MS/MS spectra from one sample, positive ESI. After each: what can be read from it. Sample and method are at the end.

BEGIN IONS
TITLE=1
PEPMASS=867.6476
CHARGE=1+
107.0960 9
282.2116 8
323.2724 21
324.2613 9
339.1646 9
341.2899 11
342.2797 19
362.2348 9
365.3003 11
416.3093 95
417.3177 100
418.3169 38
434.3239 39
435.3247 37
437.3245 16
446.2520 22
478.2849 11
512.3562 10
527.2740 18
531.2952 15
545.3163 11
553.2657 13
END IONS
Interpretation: The ion is C52H87N2O8+. Likely class: Steroids and steroid derivatives. Confidence 1.00. RT = 20.7 min.
Assigned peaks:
m/z 545.3163 C30H45N2O7+
m/z 531.2952 C30H43O8+
m/z 527.2740 C29H39N2O7+
m/z 512.3562 C28H50NO7+
m/z 446.2520 C25H36NO6+
m/z 435.3247 C30H43O2+
m/z 434.3239 C26H44NO4+
m/z 342.2797 C23H36NO+
m/z 323.2724 C24H35+
Ranked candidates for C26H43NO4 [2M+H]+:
Glycolithocholic acid, CC(CCC(=O)NCC(=O)O)C1CCC2C3CCC4CC(O)CCC4(C)C3CCC12C (0.30)
CC(CCC(=O)O)C1CCC2C3CCC4CC(OC(=O)CN)CCC4(C)C3CCC12C (0.05)
none of these (0.65)

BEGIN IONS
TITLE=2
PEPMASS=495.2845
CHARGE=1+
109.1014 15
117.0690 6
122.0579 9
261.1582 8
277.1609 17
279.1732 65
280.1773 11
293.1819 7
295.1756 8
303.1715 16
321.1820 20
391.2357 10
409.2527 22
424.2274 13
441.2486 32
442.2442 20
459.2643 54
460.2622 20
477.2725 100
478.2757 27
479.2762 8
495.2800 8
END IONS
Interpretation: The ion is C29H39N2O5+. Confidence 0.94. RT = 20.4 min.
Assigned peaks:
m/z 495.2800 C29H39N2O5+ (precursor)
m/z 477.2725 C29H37N2O4+ (H2O lost)
m/z 459.2643 C29H35N2O3+ (2 H2O lost)
m/z 424.2274 C29H30NO2+ (H9NO3 lost)
m/z 391.2357 C25H31N2O2+
m/z 293.1819 C16H25N2O3+
m/z 279.1732 C20H23O+
m/z 261.1582 C15H21N2O2+
m/z 122.0579 C7H8NO+
m/z 117.0690 C9H9+
m/z 109.1014 C8H13+

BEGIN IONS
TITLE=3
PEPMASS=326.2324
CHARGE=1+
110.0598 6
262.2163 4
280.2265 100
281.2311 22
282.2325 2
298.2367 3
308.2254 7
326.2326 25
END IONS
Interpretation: The ion is C18H32NO4+. Confidence 0.99. RT = 20.6 min.
Assigned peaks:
m/z 326.2326 C18H32NO4+ (precursor)
m/z 280.2265 C17H30NO2+ (CH2O2 lost)
m/z 262.2163 C17H28NO+ (CH2O2 + H2O lost)
m/z 110.0598 C6H8NO+

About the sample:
Species: Bacillus subtilis
Instrument: micrOTOF-Q II
Sample: material: bacterial culture extract; method: C18 reverse phase, ESI positive, micrOTOF-Q II; medium: A1 liquid medium; extract: ethyl acetate; insecticidal activity class: C
Title: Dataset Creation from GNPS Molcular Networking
